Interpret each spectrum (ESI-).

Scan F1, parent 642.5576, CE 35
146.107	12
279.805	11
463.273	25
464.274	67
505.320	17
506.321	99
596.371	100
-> Unassigned. RT = 9.6 min

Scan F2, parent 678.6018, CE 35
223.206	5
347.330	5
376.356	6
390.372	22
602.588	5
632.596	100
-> Composition C42H80NO5-; not identified further. Likely class: Sphingolipids. Estimated probability 1.00. RT = 9.6 min.
Fragment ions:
  632.596 = C41H78NO3- (CH2O2 lost)
  602.588 = C40H76NO2- (C2H4O3 lost)
  390.372 = C26H48NO-
  376.356 = C25H46NO-
  347.330 = C24H43O-
  223.206 = C15H27O-

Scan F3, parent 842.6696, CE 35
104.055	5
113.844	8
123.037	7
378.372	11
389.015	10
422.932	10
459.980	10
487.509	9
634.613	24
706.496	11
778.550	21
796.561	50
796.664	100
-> Composition C48H92NO10-; not identified further. Estimated probability 0.99. RT = 9.6 min.
Fragment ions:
  796.664 = C47H90NO8- (CH2O2 lost)
  634.613 = C41H80NO3-
  378.372 = C25H48NO-

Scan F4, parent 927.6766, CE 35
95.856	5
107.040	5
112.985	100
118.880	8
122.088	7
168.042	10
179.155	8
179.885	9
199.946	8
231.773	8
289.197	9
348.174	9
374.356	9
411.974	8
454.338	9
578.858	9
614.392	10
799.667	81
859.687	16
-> Composition C49H97N2NaO10P-; not identified further. Another ion of the same compound would help confirm this. Estimated probability 0.96. RT = 9.6 min.
Fragment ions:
  289.197 = C22H25-
  112.985 = C2H2NaO4-

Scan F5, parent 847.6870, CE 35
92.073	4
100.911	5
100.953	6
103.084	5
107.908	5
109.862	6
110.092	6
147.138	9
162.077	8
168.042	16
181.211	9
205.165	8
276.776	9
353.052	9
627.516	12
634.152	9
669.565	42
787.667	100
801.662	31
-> [M+HCOO]- of SM 41:0;O2, C46H95N2O6P (rule-based lipid annotation). RT = 9.6 min.
Fragment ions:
  787.667 = C45H92N2O6P- (C2H4O2 lost)
  168.042 = C4H11NO4P-
  162.077 = C6H12NO4-
  147.138 = C8H19O2-

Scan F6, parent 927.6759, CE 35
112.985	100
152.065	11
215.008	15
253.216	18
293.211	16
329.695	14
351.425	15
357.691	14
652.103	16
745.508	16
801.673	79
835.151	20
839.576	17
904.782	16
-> Composition C49H97N2NaO10P-; not identified further. Another ion of the same compound would help confirm this. Estimated probability 0.97. RT = 9.6 min.
Fragment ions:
  839.576 = C45H85NaO10P- (C4H12N2 lost)
  112.985 = C2H2NaO4-

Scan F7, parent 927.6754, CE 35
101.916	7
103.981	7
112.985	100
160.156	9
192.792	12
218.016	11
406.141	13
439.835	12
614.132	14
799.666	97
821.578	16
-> Composition C49H97N2NaO10P-; not identified further. Another ion of the same compound would help confirm this. Estimated probability 0.98. RT = 9.7 min.
Fragment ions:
  112.985 = C2H2NaO4-

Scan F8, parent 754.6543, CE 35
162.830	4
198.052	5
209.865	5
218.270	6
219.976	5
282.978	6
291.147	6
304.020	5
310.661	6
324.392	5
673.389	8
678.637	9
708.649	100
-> Composition C45H88NO7-; not identified further. Estimated probability 1.00. RT = 9.8 min.
Fragment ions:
  708.649 = C44H86NO5- (CH2O2 lost)
  678.637 = C43H84NO4- (C2H4O3 lost)

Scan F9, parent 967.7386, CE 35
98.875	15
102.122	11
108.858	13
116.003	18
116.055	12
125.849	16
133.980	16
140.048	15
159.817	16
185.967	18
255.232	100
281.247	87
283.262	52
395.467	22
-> Unknown. RT = 9.8 min

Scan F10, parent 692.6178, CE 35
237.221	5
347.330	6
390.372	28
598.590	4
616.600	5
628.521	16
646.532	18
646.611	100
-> Composition C43H82NO5-; not identified further. Likely class: Sphingolipids. Estimated probability 1.00. RT = 9.8 min.
Fragment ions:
  646.611 = C42H80NO3- (CH2O2 lost)
  616.600 = C41H78NO2- (C2H4O3 lost)
  598.590 = C41H76NO- (C2H6O4 lost)
  390.372 = C26H48NO-
  347.330 = C24H43O-
  237.221 = C16H29O-

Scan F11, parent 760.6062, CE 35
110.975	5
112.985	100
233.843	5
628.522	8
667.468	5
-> Composition C44H83NNaO7-; not identified further. Another ion of the same compound would help confirm this. Estimated probability 0.98. RT = 9.8 min.
Fragment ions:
  628.522 = C38H71NNaO4-
  112.985 = C2H2NaO4-

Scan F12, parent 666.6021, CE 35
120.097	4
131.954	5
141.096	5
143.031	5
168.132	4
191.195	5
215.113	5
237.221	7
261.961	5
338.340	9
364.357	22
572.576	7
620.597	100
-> Composition C41H80NO5-; not identified further. Likely class: Sphingolipids. Estimated probability 1.00. RT = 9.8 min.
Fragment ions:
  620.597 = C40H78NO3- (CH2O2 lost)
  572.576 = C39H74NO- (C2H6O4 lost)
  364.357 = C24H46NO-
  338.340 = C22H44NO-
  237.221 = C16H29O-

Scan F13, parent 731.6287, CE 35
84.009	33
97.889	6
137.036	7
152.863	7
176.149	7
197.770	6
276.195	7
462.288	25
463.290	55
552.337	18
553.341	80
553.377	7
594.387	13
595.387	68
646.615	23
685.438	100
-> No confident match or formula. RT = 9.8 min

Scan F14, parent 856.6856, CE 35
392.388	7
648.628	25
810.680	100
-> Composition C49H94NO10-; not identified further. Likely class: Sphingolipids. Estimated probability 1.00. RT = 9.9 min.
Fragment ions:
  810.680 = C48H92NO8- (CH2O2 lost)
  648.628 = C42H82NO3-
  392.388 = C26H50NO-

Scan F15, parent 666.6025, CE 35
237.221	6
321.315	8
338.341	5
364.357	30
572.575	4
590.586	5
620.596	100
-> Composition C41H80NO5-; not identified further. Likely class: Sphingolipids. Estimated probability 1.00. RT = 9.9 min.
Fragment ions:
  620.596 = C40H78NO3- (CH2O2 lost)
  590.586 = C39H76NO2- (C2H4O3 lost)
  572.575 = C39H74NO- (C2H6O4 lost)
  364.357 = C24H46NO-
  338.341 = C22H44NO-
  321.315 = C22H41O-
  237.221 = C16H29O-

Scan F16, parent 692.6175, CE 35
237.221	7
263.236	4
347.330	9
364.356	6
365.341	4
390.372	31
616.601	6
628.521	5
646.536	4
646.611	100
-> Composition C43H82NO5-; not identified further. Likely class: Sphingolipids. Estimated probability 1.00. RT = 9.9 min.
Fragment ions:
  646.611 = C42H80NO3- (CH2O2 lost)
  616.601 = C41H78NO2- (C2H4O3 lost)
  390.372 = C26H48NO-
  365.341 = C24H45O2-
  364.356 = C24H46NO-
  347.330 = C24H43O-
  263.236 = C18H31O-
  237.221 = C16H29O-

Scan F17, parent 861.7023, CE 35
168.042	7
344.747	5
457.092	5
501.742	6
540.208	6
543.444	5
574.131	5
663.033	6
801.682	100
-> [M+HCOO]- of SM 42:0;O2, C47H97N2O6P (rule-based lipid annotation). RT = 9.9 min.
Fragment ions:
  801.682 = C46H94N2O6P- (C2H4O2 lost)
  168.042 = C4H11NO4P-

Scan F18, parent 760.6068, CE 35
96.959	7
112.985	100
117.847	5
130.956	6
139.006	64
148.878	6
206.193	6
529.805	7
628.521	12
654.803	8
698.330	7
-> Composition C44H83NNaO7-; not identified further. Another ion of the same compound would help confirm this. Estimated probability 0.98. RT = 9.9 min.
Fragment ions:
  628.521 = C38H71NNaO4-
  206.193 = C14H24N-
  112.985 = C2H2NaO4-

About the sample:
Organism: Homo sapiens
Mass spectrometer: Obitrap ID-X Tribrid
Study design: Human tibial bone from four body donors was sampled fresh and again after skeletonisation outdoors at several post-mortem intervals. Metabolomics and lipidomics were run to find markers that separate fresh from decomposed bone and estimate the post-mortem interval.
Sample metadata: time: 872 days post-mortem; decomposition stage: Skeletonised; clinical group: deceased body donor; method: HILIC, negative ESI, metabolomics; material: tibial bone
Title: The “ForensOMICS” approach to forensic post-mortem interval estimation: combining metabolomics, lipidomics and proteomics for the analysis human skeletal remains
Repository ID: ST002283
